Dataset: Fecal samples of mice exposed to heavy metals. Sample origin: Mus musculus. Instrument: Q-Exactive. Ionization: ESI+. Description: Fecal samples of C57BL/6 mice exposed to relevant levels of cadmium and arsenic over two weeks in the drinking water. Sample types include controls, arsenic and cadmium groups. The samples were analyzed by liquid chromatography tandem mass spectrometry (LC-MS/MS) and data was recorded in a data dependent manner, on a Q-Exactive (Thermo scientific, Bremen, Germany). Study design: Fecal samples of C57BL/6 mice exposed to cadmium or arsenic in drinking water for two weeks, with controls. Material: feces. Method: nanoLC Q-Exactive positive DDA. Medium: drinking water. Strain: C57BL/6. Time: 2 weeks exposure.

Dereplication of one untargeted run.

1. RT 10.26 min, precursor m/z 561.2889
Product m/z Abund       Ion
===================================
70.0660     260         C4H8N+
72.0817     154         C4H10N+
86.0972     598         C5H12N+
87.0561     200         C3H7N2O+
171.0769    179         C7H11N2O3+
188.1036    247         C7H14N3O3+
198.0881    232         C8H12N3O3+
199.0721    325         C8H11N2O4+
201.1241    392         C9H17N2O3+
216.0985    999         C8H14N3O4+
231.0617    309         C8H11N2O6+
302.0992    204
313.1153    239
331.1259    212         C12H19N4O7+
Annotation: Ion C23H41N6O10+, likely [M+H]+ of C23H40N6O10; structure open. Likely class: Carboxylic acids and derivatives.

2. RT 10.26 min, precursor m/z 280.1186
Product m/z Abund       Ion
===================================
70.0660     93          C4H8N+
84.0815     134         C5H10N+
86.0972     44          C5H12N+
149.0237    70          C8H5O3+
203.0708    78          C12H11O3+ (loss of C2H7NO2)
217.0864    53          C13H13O3+ (loss of CH5NO2)
218.1181    35          C13H16NO2+ (loss of CH2O3)
220.0973    205         C12H14NO3+ (loss of C2H4O2)
234.1130    35          C13H16NO3+ (loss of CH2O2)
236.1293    35          C13H18NO3+ (loss of CO2)
245.0813    39          C14H13O4+ (loss of H2O + NH3)
262.1083    616         C14H16NO4+ (loss of H2O)
262.1442    105
280.1188    999         C14H18NO5+ precursor
Annotation: Composition C14H18NO5+; not identified further.

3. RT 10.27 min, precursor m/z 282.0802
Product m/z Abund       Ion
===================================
61.0116     23          C2H5S+
70.0661     34          C4H8N+
72.0817     15          C4H10N+
84.0816     48          C5H10N+
86.0972     23          C5H12N+
110.0719    14
116.0712    17          C5H10NO2+
130.0869    11          C6H12NO2+
188.0712    100         C11H10NO2+ (loss of C2H6O2S)
234.0766    230         C12H12NO4+ (loss of CH4S)
236.0744    216         C12H14NO2S+ (loss of CH2O2)
264.1600    14
265.0997    11
282.0801    999         C13H16NO4S+ precursor
Annotation: Tentative composition C13H16NO4S+.

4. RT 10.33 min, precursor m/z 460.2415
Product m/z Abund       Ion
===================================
70.0660     687         C4H8N+
72.0817     486         C4H10N+
84.0816     361         C5H10N+
86.0972     999         C5H12N+
88.0401     158         C3H6NO2+
110.0720    214         C5H8N3+
116.0712    248         C5H10NO2+
122.0718    205         C6H8N3+
129.1028    144         C6H13N2O+
130.0868    123         C6H12NO2+
147.0769    267         C5H11N2O3+
173.1291    283         C8H17N2O2+
201.1241    221         C9H17N2O3+
230.0779    571         C8H12N3O5+
Annotation: Ion C19H34N5O8+, likely [M+H]+ of C19H33N5O8; structure open.

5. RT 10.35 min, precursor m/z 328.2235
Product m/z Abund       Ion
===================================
70.0660     220         C4H8N+
84.0816     105         C5H10N+
86.0972     230         C5H12N+
116.0711    247         C5H10NO2+
119.0498    49          C8H7O+
120.0813    73          C8H10N+
136.0761    999         C8H10NO+
166.0866    54          C9H12NO2+
169.1340    69          C9H17N2O+
191.0709    63
196.1339    78          C11H18NO2+
209.0815    400
213.1604    199         C11H21N2O2+
310.0244    130
Annotation: Ion C16H30N3O4+, likely [M+H]+ of C16H29N3O4; structure open.

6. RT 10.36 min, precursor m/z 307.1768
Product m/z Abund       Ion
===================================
70.0660     162         C4H8N+
84.0816     134         C5H10N+
86.0972     65          C5H12N+
112.0875    69          C5H10N3+
113.0715    57          C5H9N2O+
115.0871    105         C5H11N2O+
116.0711    130         C5H10NO2+
158.0929    234         C6H12N3O2+
160.1085    97          C6H14N3O2+
175.1196    165         C6H15N4O2+
247.1451    129         C14H19N2O2+ (loss of CH4N2O)
248.1286    269         C14H18NO3+ (loss of CH5N3)
290.1508    233         C15H20N3O3+ (loss of NH3)
307.1760    999         C15H23N4O3+ precursor
Annotation: C15H22N4O3, seen as [M+H]+: FA 9:4 amide of arginine. Double-bond position and branching are not determined. Belongs to N-acyl amide.

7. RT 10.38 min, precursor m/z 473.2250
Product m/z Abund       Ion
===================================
70.0660     999         C4H8N+
84.0452     194         C4H6NO+
86.0972     406         C5H12N+
102.0556    600         C4H8NO2+
116.0712    213         C5H10NO2+
132.1024    156         C6H14NO2+
185.0927    924         C8H13N2O3+
195.0772    199         C9H11N2O3+
197.1292    228         C10H17N2O2+
213.0877    543         C9H13N2O4+
227.1032    221         C10H15N2O4+
243.1346    274         C11H19N2O4+
296.0976    175
342.1312    173         C14H20N3O7+
Annotation: Ion C20H33N4O9+, likely [M+H]+ of C20H32N4O9; structure open.

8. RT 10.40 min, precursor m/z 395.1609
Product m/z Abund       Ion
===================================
70.0661     176         C4H8N+
72.0817     230         C4H10N+
84.0816     150         C5H10N+
86.0972     160         C5H12N+
110.0720    70
116.0712    67          C5H10NO2+
118.0869    127         C5H12NO2+
120.0814    260         C8H10N+
231.1136    138         C13H15N2O2+
232.1170    71
249.1242    85          C13H17N2O3+
335.1401    185         C20H19N2O3+ (loss of C2H4O2)
377.1508    399         C22H21N2O4+ (loss of H2O)
395.1613    999         C22H23N2O5+ precursor
Annotation: Ion C22H23N2O5+, likely [M+H]+ of C22H22N2O5; structure open.

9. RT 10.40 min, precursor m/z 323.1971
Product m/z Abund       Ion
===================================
60.0566     75
70.0660     144         C4H8N+
72.0817     77          C4H10N+
84.0815     135         C5H10N+
86.0972     82          C5H12N+
110.0718    42
116.0711    533         C5H10NO2+
128.0711    76          C6H10NO2+
130.1231    229         C7H16NO+
164.1074    999         C10H14NO+
179.0708    122         C10H11O3+
209.0814    139         C11H13O4+
277.1558    53          C15H21N2O3+ (loss of C2H6O)
323.1984    132         C17H27N2O4+ precursor
Annotation: Composition C17H27N2O4+; not identified further. Likely class: Carboxylic acids and derivatives.

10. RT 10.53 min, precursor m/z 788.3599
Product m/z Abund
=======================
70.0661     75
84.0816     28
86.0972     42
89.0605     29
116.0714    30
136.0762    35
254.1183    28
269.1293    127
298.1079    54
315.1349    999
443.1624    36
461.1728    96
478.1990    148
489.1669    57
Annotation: No annotation.

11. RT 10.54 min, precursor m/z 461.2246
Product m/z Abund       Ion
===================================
70.0661     385         C4H8N+
72.0817     999         C4H10N+
84.0816     273         C5H10N+
86.0972     683         C5H12N+
88.0401     74          C3H6NO2+
110.0720    113         C5H8N3+
116.0713    166         C5H10NO2+
129.1028    101         C6H13N2O+
130.0869    111         C6H12NO2+
136.0763    92          C8H10NO+
185.0564    130         C7H9N2O4+
201.1244    116         C9H17N2O3+
203.0670    151         C7H11N2O5+
231.0616    239         C8H11N2O6+
Annotation: Composition C19H33N4O9+; not identified further. Likely class: Polypeptides.

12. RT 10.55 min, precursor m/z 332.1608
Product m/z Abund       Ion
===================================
70.0660     201         C4H8N+
72.0817     51          C4H10N+
84.0816     201         C5H10N+
86.0972     238         C5H12N+
110.0719    45          C5H8N3+
116.0712    75          C5H10NO2+
120.0814    49          C8H10N+
129.1027    48          C6H13N2O+
130.0867    41          C6H12NO2+
173.1290    999         C8H17N2O2+
188.0712    66          C11H10NO2+
195.0117    48
201.1239    112         C9H17N2O3+
332.1618    109         C17H22N3O4+ precursor
Annotation: Tentative composition C17H22N3O4+.

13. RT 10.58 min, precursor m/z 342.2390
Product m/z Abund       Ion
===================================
70.0660     377         C4H8N+
72.0816     25          C4H10N+
84.0815     45          C5H10N+
86.0971     192         C5H12N+
110.0719    23
116.0711    84          C5H10NO2+
129.1027    63          C6H13N2O+
183.1497    122         C10H19N2O+
210.1496    21
211.1448    84          C11H19N2O2+
229.1549    999         C11H21N2O3+
230.1584    20
238.0867    31
342.2396    41          C17H32N3O4+ precursor
Annotation: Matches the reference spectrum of diprotin A. Formula C17H31N3O4, ion [M+H]+, structure CCC(C)C(N)C(=O)N1CCCC1C(=O)NC(C(=O)O)C(C)CC. A positional isomer or stereoisomer could give the same spectrum.

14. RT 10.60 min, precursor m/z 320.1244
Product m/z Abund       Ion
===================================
70.0661     514         C4H8N+
72.0817     176         C4H10N+
84.0452     586         C4H6NO+
84.0816     350         C5H10N+
86.0972     244         C5H12N+
102.0557    184         C4H8NO2+
110.0720    161         C5H8N3+
116.0712    494         C5H10NO2+
120.0814    280         C8H10N+
177.1029    183         C10H13N2O+
256.1091    622         C14H14N3O2+ (loss of CH2O2 + H2O)
274.1197    535         C14H16N3O3+ (loss of CH2O2)
302.1146    323         C15H16N3O4+ (loss of H2O)
320.1240    999         C15H18N3O5+ precursor
Annotation: Ion C15H18N3O5+, likely [M+H]+ of C15H17N3O5; structure open. Likely class: Carboxylic acids and derivatives.

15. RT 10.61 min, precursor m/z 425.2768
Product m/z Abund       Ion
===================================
70.0660     636         C4H8N+
72.0816     278         C4H10N+
84.0815     273         C5H10N+
86.0972     573         C5H12N+
116.0711    451         C5H10NO2+
169.1340    346         C9H17N2O+
183.1498    181         C10H19N2O+
197.1290    999         C10H17N2O2+
211.1447    390         C11H19N2O2+
213.1239    165         C10H17N2O3+
310.2133    191         C16H28N3O3+
341.1505    215
362.2082    415         C19H28N3O4+ (loss of C2H9NO)
389.1718    137
Annotation: Ion C21H37N4O5+, likely [M+H]+ of C21H36N4O5; structure open.

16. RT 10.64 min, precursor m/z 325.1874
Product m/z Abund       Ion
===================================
70.0661     230         C4H8N+
72.0817     104         C4H10N+
84.0816     349         C5H10N+
86.0973     324         C5H12N+
96.0452     103         C5H6NO+
116.0712    161         C5H10NO2+
132.1025    277         C6H14NO2+
177.0667    321         C9H9N2O2+
194.0936    221         C9H12N3O2+
195.0657    999         C10H11O4+
262.1560    598         C14H20N3O2+ (loss of CH5NO2)
290.1506    95          C15H20N3O3+ (loss of H2O + NH3)
308.1615    770         C15H22N3O4+ (loss of NH3)
325.1829    214
Annotation: C15H25N4O4+ fits the precursor and fragments; [M+H]+ of C15H24N4O4. Structure not assigned.

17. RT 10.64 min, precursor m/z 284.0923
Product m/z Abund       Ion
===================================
70.0660     48          C4H8N+
84.0816     54
86.0972     27
87.0449     16
89.0604     699
90.0638     77
110.0719    18
116.0712    34
133.0864    257
134.0895    47
177.1130    31
220.0730    16
238.0868    275         C15H12NO2+ (loss of CH2O2)
284.0923    999         C16H14NO4+ precursor
Annotation: Best formula C16H13NO4 as [M+H]+; not identified further.

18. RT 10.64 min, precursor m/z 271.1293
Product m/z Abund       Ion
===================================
70.0661     63          C4H8N+
72.0816     44          C4H10N+
84.0816     108         C5H10N+
86.0973     53          C5H12N+
110.0719    41
116.0713    48          C5H10NO2+
128.1075    41          C7H14NO+
191.1192    32          C11H15N2O+ (loss of CH4O4)
207.1142    50          C11H15N2O2+ (loss of CH2O2 + H2O)
225.1242    110         C11H17N2O3+ (loss of CH2O2)
235.1342    27
253.1194    65          C12H17N2O4+ (loss of H2O)
253.1552    32
271.1299    999         C12H19N2O5+ precursor
Annotation: Tentative composition C12H19N2O5+. This ion alone may not settle the call.

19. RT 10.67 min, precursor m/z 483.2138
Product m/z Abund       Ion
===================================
70.0660     468         C4H8N+
72.0817     148         C4H10N+
84.0816     153         C5H10N+
86.0972     245         C5H12N+
180.1024    586         C10H14NO2+
185.0927    171         C8H13N2O3+
296.1254    230
314.1640    155         C18H22N2O3+•
361.1921    155         C23H25N2O2+
404.1748    194         C24H24N2O4+•
419.1978    234         C25H27N2O4+ (loss of CH2O2 + H2O)
421.2135    999         C25H29N2O4+ (loss of CH2O3)
447.1929    353         C26H27N2O5+ (loss of 2 H2O)
465.2036    455         C26H29N2O6+ (loss of H2O)
Annotation: Composition C26H31N2O7+; not identified further.

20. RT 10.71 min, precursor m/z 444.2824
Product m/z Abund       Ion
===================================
70.0661     415         C4H8N+
72.0817     874         C4H10N+
84.0816     288         C5H10N+
86.0972     380         C5H12N+
91.0583     94
110.0719    160         C5H8N3+
116.0712    181         C5H10NO2+
137.0602    93          C8H9O2+
141.1027    104         C7H13N2O+
169.0978    157         C8H13N2O2+
186.1244    999         C8H16N3O2+
214.1193    389         C9H16N3O3+
231.1710    125         C11H23N2O3+
359.0292    122
Annotation: Ion C20H38N5O6+, likely [M+H]+ of C20H37N5O6; structure open.

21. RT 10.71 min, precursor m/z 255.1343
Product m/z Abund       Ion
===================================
70.0661     78          C4H8N+
72.0817     62          C4H10N+
81.0707     68          C6H9+
84.0816     999         C5H10N+
86.0973     61          C5H12N+
110.0720    54
130.0868    480         C6H12NO2+
150.0920    69          C9H12NO+
191.1187    59          C11H15N2O+ (loss of CH2O2 + H2O)
192.1026    935         C11H14NO2+ (loss of CH5NO2)
193.1227    187
211.1335    356
213.1242    130         C10H17N2O3+ (loss of C2H2O)
255.1346    230         C12H19N2O4+ precursor
Annotation: Ion C12H19N2O4+, likely [M+H]+ of C12H18N2O4; structure open. Likely class: Carboxylic acids and derivatives.
Candidates for C12H18N2O4 [M+H]+, with the chance of each: Pyridosine, Cc1cc(=O)c(O)cn1CCCCC(N)C(=O)O 0.13; 6-(2-acetyl-3-hydroxypyrrol-1-yl)-2-aminohexanoic acid, CC(=O)c1c(O)ccn1CCCCC(N)C(=O)O 0.03; other 0.84

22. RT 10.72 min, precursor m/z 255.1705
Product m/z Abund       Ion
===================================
69.0708     77          C5H9+
70.0661     134         C4H8N+
72.0817     84          C4H10N+
81.0707     101         C6H9+
84.0816     981         C5H10N+
86.0973     104         C5H12N+
110.0719    72
130.0868    563         C6H12NO2+
192.1026    999         C11H14NO2+ (loss of C2H9NO)
193.1227    316         C12H17O2+ (loss of CH6N2O)
211.1336    813         C12H19O3+ (loss of CH4N2)
213.1242    136         C10H17N2O3+ (loss of C3H6)
219.1137    73
255.1712    672         C13H23N2O3+ precursor
Annotation: Composition C13H23N2O3+; not identified further.

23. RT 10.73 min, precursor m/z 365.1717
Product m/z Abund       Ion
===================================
70.0661     699         C4H8N+
72.0817     232         C4H10N+
84.0816     393         C5H10N+
86.0972     604         C5H12N+
110.0719    132
116.0712    234         C5H10NO2+
120.0814    115         C8H10N+
129.1028    194         C6H13N2O+
154.0867    144         C8H12NO2+
287.1400    999         C16H19N2O3+ (loss of C2H6O3)
311.1395    107         C18H19N2O3+ (loss of 3 H2O)
317.1505    174         C17H21N2O4+ (loss of CH4O2)
347.1613    532         C18H23N2O5+ (loss of H2O)
365.1721    231         C18H25N2O6+ precursor
Annotation: Tentative composition C18H25N2O6+.

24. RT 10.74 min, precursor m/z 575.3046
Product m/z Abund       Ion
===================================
70.0660     157         C4H8N+
72.0817     164         C4H10N+
86.0972     695         C5H12N+
155.1183    123         C8H15N2O+
159.0770    185         C6H11N2O3+
183.1135    238         C9H15N2O2+
189.0877    183         C7H13N2O4+
200.1401    999         C9H18N3O2+
201.1242    318         C9H17N2O3+
211.1084    291         C10H15N2O3+
217.0826    283         C8H13N2O5+
228.1349    404         C10H18N3O3+
229.1188    183         C10H17N2O4+
330.1671    165         C14H24N3O6+
Annotation: Ion C24H43N6O10+, likely [M+H]+ of C24H42N6O10; structure open.

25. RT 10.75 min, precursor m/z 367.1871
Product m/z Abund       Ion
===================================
70.0661     252         C4H8N+
84.0816     277         C5H10N+
86.0972     223         C5H12N+
88.0765     699         C4H10NO+
112.0763    285         C6H10NO+
120.0814    181         C8H10N+
136.0762    872         C8H10NO+
182.0819    999         C9H12NO3+
188.0713    403         C11H10NO2+
205.0980    266         C11H13N2O2+
234.1132    408         C13H16NO3+
262.1082    534         C14H16NO4+
277.1559    192         C15H21N2O3+ (loss of C3H6O3)
280.1190    512         C14H18NO5+ (loss of C4H9NO)
Annotation: Ion C18H27N2O6+, likely [M+H]+ of C18H26N2O6; structure open. Likely class: Carboxylic acids and derivatives.

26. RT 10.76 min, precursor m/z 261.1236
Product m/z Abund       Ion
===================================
76.0402     26          C2H6NO2+
84.0816     20          C5H10N+
144.0813    16          C10H10N+
158.0969    25          C11H12N+
186.0920    83          C12H12NO+ (loss of C2H5NO2)
196.1340    22
197.1082    19          C13H13N2+ (loss of CH2O2 + H2O)
197.1371    17
198.0921    74          C13H12NO+ (loss of CH5NO2)
199.1237    25          C13H15N2+ (loss of CH2O3)
216.1027    33          C13H14NO2+ (loss of CH3NO)
243.1134    384         C14H15N2O2+ (loss of H2O)
244.0972    170         C14H14NO3+ (loss of NH3)
261.1240    999         C14H17N2O3+ precursor
Annotation: Ion C14H17N2O3+, likely [M+H]+ of C14H16N2O3; structure open.

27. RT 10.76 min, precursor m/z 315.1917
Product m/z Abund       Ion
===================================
70.0661     52          C4H8N+
72.0817     43          C4H10N+
84.0816     86          C5H10N+
86.0973     72          C5H12N+
109.1019    41          C8H13+
110.0720    23
114.0669    31
116.0713    32          C5H10NO2+
151.1235    203         C9H15N2+
157.1342    30          C8H17N2O+
158.1184    27          C8H16NO2+
237.1606    26          C13H21N2O2+ (loss of C2H6O3)
297.1827    54          C15H25N2O4+ (loss of H2O)
315.1943    999         C15H27N2O5+ precursor
Annotation: Composition C15H27N2O5+; not identified further. This ion alone may not settle the call.

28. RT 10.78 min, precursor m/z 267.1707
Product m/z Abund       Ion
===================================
70.0661     71          C4H8N+
72.0818     64          C4H10N+
79.0551     47          C6H7+
81.0708     54          C6H9+
84.0816     195         C5H10N+
86.0973     88          C5H12N+
107.0499    50          C7H7O+
120.0815    143         C8H10N+
124.0763    44          C7H10NO+
125.0604    43          C7H9O2+
135.0445    61          C8H7O2+
166.0867    51          C9H12NO2+
169.0868    43          C9H13O3+ (loss of C5H10N2)
267.1713    999         C14H23N2O3+ precursor
Annotation: Tentative composition C14H23N2O3+.

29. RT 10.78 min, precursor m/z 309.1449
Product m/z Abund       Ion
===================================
70.0661     195         C4H8N+
72.0817     225         C4H10N+
84.0816     318         C5H10N+
86.0973     247         C5H12N+
116.0712    150         C5H10NO2+
120.0814    89          C8H10N+
129.1029    87          C6H13N2O+
146.0276    189
146.0605    103         C9H8NO+
192.0662    999         C10H10NO3+
210.0769    152         C10H12NO4+ (loss of C5H9NO)
263.1038    118         C13H15N2O4+ (loss of C2H6O)
263.1400    113         C14H19N2O3+ (loss of CH2O2)
309.1453    118         C15H21N2O5+ precursor
Annotation: Ion C15H21N2O5+, likely [M+H]+ of C15H20N2O5; structure open.

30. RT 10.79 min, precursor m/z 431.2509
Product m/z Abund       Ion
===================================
70.0660     103         C4H8N+
72.0816     88          C4H10N+
84.0815     65          C5H10N+
86.0971     999         C5H12N+
116.0711    69          C5H10NO2+
132.1023    119         C6H14NO2+
169.0611    67          C7H9N2O3+
187.0719    200         C7H11N2O4+
187.1443    31
201.1240    35
245.1866    49          C12H25N2O3+
254.1506    90          C12H20N3O3+
285.0764    43
395.2910    31
Annotation: Ion C19H35N4O7+, likely [M+H]+ of C19H34N4O7; structure open.

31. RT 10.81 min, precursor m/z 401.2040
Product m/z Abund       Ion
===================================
70.0661     999         C4H8N+
72.0817     247         C4H10N+
84.0816     295         C5H10N+
86.0973     834         C5H12N+
110.0720    130         C5H8N3+
116.0712    511         C5H10NO2+
120.0813    114         C8H10N+
127.0872    91          C6H11N2O+
129.1029    116         C6H13N2O+
156.0772    119         C6H10N3O2+
173.0568    90          C6H9N2O4+
224.1039    185         C10H14N3O3+
229.1554    835         C11H21N2O3+
252.0992    101         C11H14N3O4+
Annotation: Ion C17H29N4O7+, likely [M+H]+ of C17H28N4O7; structure open.

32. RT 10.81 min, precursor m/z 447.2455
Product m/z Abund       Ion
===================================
70.0660     335         C4H8N+
72.0817     179         C4H10N+
74.0609     394         C3H8NO+
84.0815     198         C5H10N+
86.0972     394         C5H12N+
116.0712    124         C5H10NO2+
118.0868    108         C5H12NO2+
173.1290    155         C8H17N2O2+
187.1082    111         C8H15N2O3+
201.1239    999         C9H17N2O3+
215.1396    205         C10H19N2O3+
219.1345    374         C9H19N2O4+
229.1188    279         C10H17N2O4+
323.1848    172         C16H25N3O4+•
Annotation: Ion C19H35N4O8+, likely [M+H]+ of C19H34N4O8; structure open. Likely class: Polypeptides.

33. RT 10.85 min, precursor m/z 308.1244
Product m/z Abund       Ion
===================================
70.0661     67          C4H8N+
72.0818     38
84.0816     136         C5H10N+
86.0973     89          C5H12N+
110.0720    36
112.0512    999         C4H6N3O+
113.0590    483
116.0712    44          C5H10NO2+
120.0815    46          C8H10N+
132.0814    31
178.0867    33
262.1445    44
290.1146    49          C14H16N3O4+ (loss of H2O)
308.1246    95          C14H18N3O5+ precursor
Annotation: Ion C14H18N3O5+, likely [M+H]+ of C14H17N3O5; structure open.
